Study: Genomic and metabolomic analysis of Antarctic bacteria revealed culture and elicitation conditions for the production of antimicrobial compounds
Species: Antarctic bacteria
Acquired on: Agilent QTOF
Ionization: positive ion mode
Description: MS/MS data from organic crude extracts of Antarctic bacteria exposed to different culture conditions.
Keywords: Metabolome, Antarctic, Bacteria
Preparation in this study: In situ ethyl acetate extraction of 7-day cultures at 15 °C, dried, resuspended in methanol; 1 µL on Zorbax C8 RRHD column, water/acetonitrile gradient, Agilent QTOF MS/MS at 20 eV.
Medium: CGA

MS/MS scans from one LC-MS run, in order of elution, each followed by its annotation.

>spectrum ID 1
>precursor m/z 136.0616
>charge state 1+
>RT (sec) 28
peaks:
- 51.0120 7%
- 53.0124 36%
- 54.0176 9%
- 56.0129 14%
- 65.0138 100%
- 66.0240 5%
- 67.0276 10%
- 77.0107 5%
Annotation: The ion is C5H6N5+. Estimated probability 1.00.
Annotated peaks: m/z 53.0124 C2HN2+ | m/z 65.0138 C3HN2+ | m/z 67.0276 C3H3N2+

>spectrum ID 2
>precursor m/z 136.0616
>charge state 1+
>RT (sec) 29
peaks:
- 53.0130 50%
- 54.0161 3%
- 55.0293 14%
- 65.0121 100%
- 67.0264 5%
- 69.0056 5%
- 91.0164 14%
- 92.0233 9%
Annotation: The ion is C5H6N5+. Estimated probability 1.00.
Annotated peaks: m/z 53.0130 C2HN2+ | m/z 55.0293 C2H3N2+ | m/z 65.0121 C3HN2+ | m/z 92.0233 C4H2N3+

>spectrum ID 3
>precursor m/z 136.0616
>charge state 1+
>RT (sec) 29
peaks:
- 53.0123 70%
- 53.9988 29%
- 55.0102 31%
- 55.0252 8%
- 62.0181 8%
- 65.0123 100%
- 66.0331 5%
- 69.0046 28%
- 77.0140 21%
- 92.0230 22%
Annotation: The ion is C5H6N5+. Estimated probability 1.00.
Annotated peaks: m/z 53.0123 C2HN2+ | m/z 65.0123 C3HN2+ | m/z 77.0140 C4HN2+ | m/z 92.0230 C4H2N3+

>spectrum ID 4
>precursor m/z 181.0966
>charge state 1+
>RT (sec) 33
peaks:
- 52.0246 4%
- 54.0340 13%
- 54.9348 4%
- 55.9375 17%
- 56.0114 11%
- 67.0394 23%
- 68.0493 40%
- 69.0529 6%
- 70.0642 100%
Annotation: The ion is C9H13N2O2+. Estimated probability 0.99.
Annotated peaks: m/z 54.0340 C3H4N+ | m/z 56.0114 C2H2NO+ | m/z 68.0493 C4H6N+ | m/z 70.0642 C4H8N+

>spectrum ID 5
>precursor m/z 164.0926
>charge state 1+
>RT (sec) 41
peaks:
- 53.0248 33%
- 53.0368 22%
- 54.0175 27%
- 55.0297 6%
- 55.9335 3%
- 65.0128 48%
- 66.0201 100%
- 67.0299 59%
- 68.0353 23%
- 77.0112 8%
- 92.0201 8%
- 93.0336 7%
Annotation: The ion is C7H10N5+. Estimated probability 1.00.
Annotated peaks: m/z 53.0368 C4H5+ | m/z 65.0128 C3HN2+ | m/z 67.0299 C3H3N2+

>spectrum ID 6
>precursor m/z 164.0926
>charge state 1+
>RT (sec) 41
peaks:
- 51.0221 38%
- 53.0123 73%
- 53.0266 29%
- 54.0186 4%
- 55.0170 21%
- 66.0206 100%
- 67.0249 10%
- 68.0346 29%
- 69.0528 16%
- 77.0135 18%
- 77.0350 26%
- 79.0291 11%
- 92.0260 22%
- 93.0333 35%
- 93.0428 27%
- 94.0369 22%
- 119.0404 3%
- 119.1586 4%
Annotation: C7H10N5+; most likely C7H9N5 as [M+H]+. No structure assigned. Estimated probability 0.93.
Annotated peaks: m/z 51.0221 C4H3+ | m/z 53.0123 C2HN2+ | m/z 77.0135 C4HN2+ | m/z 79.0291 C4H3N2+
Possible structures (probability): 6-dimethylaminopurine, CN(C)c1ncnc2nc[nH]c12 as [M+H]+ (39%) | 1,3-dimethyl-7H-purin-3-ium-6-imine, Cn1c[n+](C)c2nc[nH]c2c1=N as [M]+ (4%) | not listed (57%)

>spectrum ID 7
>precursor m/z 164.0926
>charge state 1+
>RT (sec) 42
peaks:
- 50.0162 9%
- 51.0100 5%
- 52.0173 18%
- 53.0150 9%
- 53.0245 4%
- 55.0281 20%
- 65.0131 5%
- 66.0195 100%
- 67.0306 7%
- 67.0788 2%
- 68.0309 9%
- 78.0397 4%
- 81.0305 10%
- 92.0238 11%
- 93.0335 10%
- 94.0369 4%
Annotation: The ion is C7H10N5+. Estimated probability 0.96.
Annotated peaks: m/z 52.0173 C3H2N+ | m/z 55.0281 C2H3N2+ | m/z 65.0131 C3HN2+ | m/z 92.0238 C4H2N3+

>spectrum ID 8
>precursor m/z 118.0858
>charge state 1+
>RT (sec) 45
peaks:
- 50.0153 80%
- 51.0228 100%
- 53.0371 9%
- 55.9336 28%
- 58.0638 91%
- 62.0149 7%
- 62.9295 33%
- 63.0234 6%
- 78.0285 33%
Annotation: The ion is C5H12NO2+. Estimated probability 0.96.
Annotated peaks: m/z 51.0228 C4H3+ | m/z 53.0371 C4H5+ | m/z 58.0638 C3H8N+

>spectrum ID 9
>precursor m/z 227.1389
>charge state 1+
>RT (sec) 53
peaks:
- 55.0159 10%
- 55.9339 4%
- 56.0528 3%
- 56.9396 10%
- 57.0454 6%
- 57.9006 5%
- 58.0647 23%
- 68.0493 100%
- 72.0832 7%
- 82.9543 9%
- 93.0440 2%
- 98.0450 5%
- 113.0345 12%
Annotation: C11H19N2O3+; most likely C11H18N2O3 as [M+H]+. No structure assigned. Estimated probability 0.92.
Annotated peaks: m/z 57.0454 C2H5N2+ | m/z 58.0647 C3H8N+ | m/z 68.0493 C4H6N+ | m/z 113.0345 C4H5N2O2+
Possible structures for C11H18N2O3 [M+H]+ (probability): CC(C)CC1NC(=O)C2C(O)CCN2C1=O (10%) | cyclo(L-Leu-L-4-Hyp), CC(C)CC1NC(=O)C2CC(O)CN2C1=O (9%) | CCC(C)C1NC(=O)C2C(O)CCN2C1=O (6%) | CCC(C)C1NC(=O)C2CC(O)CN2C1=O (4%) | not listed (71%)

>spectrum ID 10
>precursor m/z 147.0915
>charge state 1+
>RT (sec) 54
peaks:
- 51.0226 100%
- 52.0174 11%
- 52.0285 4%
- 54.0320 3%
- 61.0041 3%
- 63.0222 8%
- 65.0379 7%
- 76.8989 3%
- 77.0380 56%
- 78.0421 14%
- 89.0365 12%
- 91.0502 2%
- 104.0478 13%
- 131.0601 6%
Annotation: The ion is C9H11N2+. Estimated probability 1.00.
Annotated peaks: m/z 51.0226 C4H3+ | m/z 52.0174 C3H2N+ | m/z 63.0222 C5H3+ | m/z 65.0379 C5H5+ | m/z 77.0380 C6H5+ | m/z 104.0478 C7H6N+ | m/z 131.0601 C8H7N2+

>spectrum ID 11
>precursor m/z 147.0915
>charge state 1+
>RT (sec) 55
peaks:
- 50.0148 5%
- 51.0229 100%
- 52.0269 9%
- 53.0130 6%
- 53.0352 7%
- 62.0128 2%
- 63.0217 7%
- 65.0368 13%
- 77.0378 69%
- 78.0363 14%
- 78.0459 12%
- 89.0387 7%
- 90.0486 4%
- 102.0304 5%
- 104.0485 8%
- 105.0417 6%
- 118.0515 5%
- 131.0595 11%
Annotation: The ion is C9H11N2+. Estimated probability 1.00.
Annotated peaks: m/z 51.0229 C4H3+ | m/z 53.0130 C2HN2+ | m/z 63.0217 C5H3+ | m/z 65.0368 C5H5+ | m/z 77.0378 C6H5+ | m/z 89.0387 C7H5+ | m/z 104.0485 C7H6N+ | m/z 131.0595 C8H7N2+

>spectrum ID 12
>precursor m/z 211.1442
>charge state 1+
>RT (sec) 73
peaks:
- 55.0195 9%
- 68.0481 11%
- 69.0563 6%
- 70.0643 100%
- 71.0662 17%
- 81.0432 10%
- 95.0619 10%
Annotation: C11H19N2O2+; most likely C11H18N2O2 as [M+H]+. No structure assigned. Class: Carboxylic acids and derivatives. Estimated probability 0.94.
Annotated peaks: m/z 68.0481 C4H6N+ | m/z 70.0643 C4H8N+ | m/z 81.0432 C4H5N2+
Possible structures for C11H18N2O2 [M+H]+ (probability): Cyclo(proline-leucine), CC(C)CC1NC(=O)C2CCCN2C1=O (49%) | not listed (51%)

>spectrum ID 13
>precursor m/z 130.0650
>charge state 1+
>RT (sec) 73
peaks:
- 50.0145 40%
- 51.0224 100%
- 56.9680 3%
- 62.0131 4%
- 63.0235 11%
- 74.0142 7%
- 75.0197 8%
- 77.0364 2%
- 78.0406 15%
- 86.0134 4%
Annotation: Quinoline, C9H7N, [M+H]+, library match (level 2). SMILES c1cnc2ccccc2c1 Stereochemistry is not determined. Compound class: Quinolines and derivatives.
Annotated peaks: m/z 51.0224 C4H3+ | m/z 63.0235 C5H3+

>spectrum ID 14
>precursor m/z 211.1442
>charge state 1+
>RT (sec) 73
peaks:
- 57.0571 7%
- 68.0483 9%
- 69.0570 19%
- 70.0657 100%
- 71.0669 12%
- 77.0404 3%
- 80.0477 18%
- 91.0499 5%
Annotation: C11H19N2O2+; most likely C11H18N2O2 as [M+H]+. No structure assigned. Class: Carboxylic acids and derivatives. Estimated probability 0.95.
Annotated peaks: m/z 68.0483 C4H6N+ | m/z 70.0657 C4H8N+ | m/z 80.0477 C5H6N+ | m/z 91.0499 C2H7N2O2+
Possible structures for C11H18N2O2 [M+H]+ (probability): Cyclo(proline-leucine), CC(C)CC1NC(=O)C2CCCN2C1=O (50%) | not listed (50%)

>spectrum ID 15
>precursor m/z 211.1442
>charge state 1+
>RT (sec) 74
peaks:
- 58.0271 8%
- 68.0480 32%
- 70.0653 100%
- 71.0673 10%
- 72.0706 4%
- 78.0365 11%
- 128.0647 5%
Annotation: C11H19N2O2+; most likely C11H18N2O2 as [M+H]+. No structure assigned. Estimated probability 0.95.
Annotated peaks: m/z 58.0271 C2H4NO+ | m/z 68.0480 C4H6N+ | m/z 70.0653 C4H8N+
Possible structures for C11H18N2O2 [M+H]+ (probability): Cyclo(proline-leucine), CC(C)CC1NC(=O)C2CCCN2C1=O (49%) | not listed (51%)

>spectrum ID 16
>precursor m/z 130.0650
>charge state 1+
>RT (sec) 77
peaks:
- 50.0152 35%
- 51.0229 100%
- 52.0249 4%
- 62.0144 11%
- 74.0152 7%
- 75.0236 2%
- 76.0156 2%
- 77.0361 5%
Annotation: [M+H]+, C9H7N, c1ccc2ncccc2c1, Quinoline [level 2]. Class: Organoheterocyclic compounds / Quinolines and derivatives.
Annotated peaks: m/z 51.0229 C4H3+

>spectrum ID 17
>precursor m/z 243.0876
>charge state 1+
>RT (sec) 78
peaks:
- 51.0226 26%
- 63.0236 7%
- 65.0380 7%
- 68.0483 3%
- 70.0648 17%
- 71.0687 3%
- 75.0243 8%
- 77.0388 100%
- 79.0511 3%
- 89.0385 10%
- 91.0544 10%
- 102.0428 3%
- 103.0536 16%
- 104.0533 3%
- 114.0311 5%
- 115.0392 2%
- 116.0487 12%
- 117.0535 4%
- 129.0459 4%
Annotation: Level 3: C12H10N4O2 | [M+H]+ | lumichrome or isomer | Cc1cc2nc3nc(O)nc(O)c3nc2cc1C. Belongs to Organoheterocyclic compounds / Pteridines and derivatives.
Annotated peaks: m/z 51.0226 C4H3+ | m/z 63.0236 C5H3+ | m/z 65.0380 C5H5+ | m/z 77.0388 C6H5+ | m/z 89.0385 C7H5+ | m/z 91.0544 C7H7+ | m/z 103.0536 C8H7+ | m/z 116.0487 C8H6N+ | m/z 129.0459 C8H5N2+

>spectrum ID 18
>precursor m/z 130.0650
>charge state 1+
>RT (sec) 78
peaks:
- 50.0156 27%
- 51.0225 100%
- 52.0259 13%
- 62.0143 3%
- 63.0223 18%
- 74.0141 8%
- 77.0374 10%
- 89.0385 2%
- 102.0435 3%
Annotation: Quinoline, C9H7N, [M+H]+, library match (level 2). SMILES c1ccc2ncccc2c1 A positional isomer or stereoisomer could give the same spectrum. Class: Organoheterocyclic compounds / Quinolines and derivatives.
Annotated peaks: m/z 51.0225 C4H3+ | m/z 63.0223 C5H3+ | m/z 77.0374 C6H5+ phenyl

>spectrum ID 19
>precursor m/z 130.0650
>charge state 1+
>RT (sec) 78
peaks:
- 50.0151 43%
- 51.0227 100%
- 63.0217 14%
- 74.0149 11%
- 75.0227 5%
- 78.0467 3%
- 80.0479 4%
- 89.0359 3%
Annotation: Quinoline, C9H7N, [M+H]+, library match (level 2). SMILES c1ccc2ncccc2c1. (Quinolines and derivatives).
Annotated peaks: m/z 51.0227 C4H3+ | m/z 63.0217 C5H3+

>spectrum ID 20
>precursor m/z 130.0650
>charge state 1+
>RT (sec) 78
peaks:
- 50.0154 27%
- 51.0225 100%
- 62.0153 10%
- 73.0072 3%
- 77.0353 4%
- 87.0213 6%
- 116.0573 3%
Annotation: Formula C9H7N, ion [M+H]+. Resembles Quinoline (c1ccc2ncccc2c1) but not peak for peak; possibly an isomer.
Annotated peaks: m/z 51.0225 C4H3+

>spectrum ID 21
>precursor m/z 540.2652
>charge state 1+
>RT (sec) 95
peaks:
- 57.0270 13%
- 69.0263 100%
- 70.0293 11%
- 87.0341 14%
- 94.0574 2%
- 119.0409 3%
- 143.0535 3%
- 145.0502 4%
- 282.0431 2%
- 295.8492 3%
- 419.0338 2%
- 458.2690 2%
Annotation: No confident match or formula.

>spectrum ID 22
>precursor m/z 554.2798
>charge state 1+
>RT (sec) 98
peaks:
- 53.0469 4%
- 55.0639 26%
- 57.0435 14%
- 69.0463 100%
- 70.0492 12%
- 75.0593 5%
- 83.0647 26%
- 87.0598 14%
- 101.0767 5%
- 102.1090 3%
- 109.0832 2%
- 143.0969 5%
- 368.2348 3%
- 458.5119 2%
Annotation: No annotation.

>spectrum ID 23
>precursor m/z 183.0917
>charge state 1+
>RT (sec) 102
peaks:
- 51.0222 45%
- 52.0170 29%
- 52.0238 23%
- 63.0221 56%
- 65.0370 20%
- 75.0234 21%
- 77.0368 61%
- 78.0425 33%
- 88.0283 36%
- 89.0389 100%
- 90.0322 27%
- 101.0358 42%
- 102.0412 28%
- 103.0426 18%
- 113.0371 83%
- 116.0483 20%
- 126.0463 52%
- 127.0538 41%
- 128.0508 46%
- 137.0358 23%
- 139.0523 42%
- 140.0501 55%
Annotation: The ion is C12H11N2+. Estimated probability 1.00.
Annotated peaks: m/z 51.0222 C4H3+ | m/z 52.0170 C3H2N+ | m/z 63.0221 C5H3+ | m/z 65.0370 C5H5+ | m/z 77.0368 C6H5+ | m/z 89.0389 C7H5+ | m/z 90.0322 C6H4N+ | m/z 113.0371 C9H5+ | m/z 116.0483 C8H6N+ | m/z 127.0538 C10H7+ | m/z 139.0523 C11H7+ | m/z 140.0501 C10H6N+

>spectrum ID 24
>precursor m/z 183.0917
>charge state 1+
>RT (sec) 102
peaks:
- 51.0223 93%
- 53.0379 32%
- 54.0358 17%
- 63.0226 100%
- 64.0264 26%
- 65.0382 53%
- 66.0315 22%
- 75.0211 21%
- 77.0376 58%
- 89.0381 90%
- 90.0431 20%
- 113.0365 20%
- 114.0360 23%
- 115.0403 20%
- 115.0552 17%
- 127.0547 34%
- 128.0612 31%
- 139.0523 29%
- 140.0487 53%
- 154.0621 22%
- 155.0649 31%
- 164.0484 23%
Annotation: C12H11N2+; most likely C12H10N2 as [M+H]+. No structure assigned. Estimated probability 0.96.
Annotated peaks: m/z 51.0223 C4H3+ | m/z 53.0379 C4H5+ | m/z 63.0226 C5H3+ | m/z 65.0382 C5H5+ | m/z 77.0376 C6H5+ | m/z 89.0381 C7H5+ | m/z 115.0552 C9H7+ | m/z 127.0547 C10H7+ | m/z 139.0523 C11H7+ | m/z 140.0487 C10H6N+
Possible structures for C12H10N2 [M+H]+ (probability): 5,10-dihydrophenazine, c1ccc2c(c1)Nc1ccccc1N2 (7%) | 9H-carbazol-3-amine, Nc1ccc2[nH]c3ccccc3c2c1 (5%) | not listed (88%)

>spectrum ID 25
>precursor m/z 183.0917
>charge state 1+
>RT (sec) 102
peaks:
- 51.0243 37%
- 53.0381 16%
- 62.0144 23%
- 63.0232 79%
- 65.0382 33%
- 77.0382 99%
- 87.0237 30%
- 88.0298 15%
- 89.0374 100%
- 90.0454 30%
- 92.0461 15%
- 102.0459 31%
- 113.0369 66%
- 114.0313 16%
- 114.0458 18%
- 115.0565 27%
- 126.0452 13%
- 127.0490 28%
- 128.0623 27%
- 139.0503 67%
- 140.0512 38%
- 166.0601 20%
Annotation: C12H11N2+; most likely C12H10N2 as [M+H]+. No structure assigned. Estimated probability 0.95.
Annotated peaks: m/z 51.0243 C4H3+ | m/z 53.0381 C4H5+ | m/z 63.0232 C5H3+ | m/z 65.0382 C5H5+ | m/z 77.0382 C6H5+ | m/z 89.0374 C7H5+ | m/z 113.0369 C9H5+
Possible structures for C12H10N2 [M+H]+ (probability): 5,10-dihydrophenazine, c1ccc2c(c1)Nc1ccccc1N2 (7%) | 9H-carbazol-3-amine, Nc1ccc2[nH]c3ccccc3c2c1 (5%) | not listed (88%)
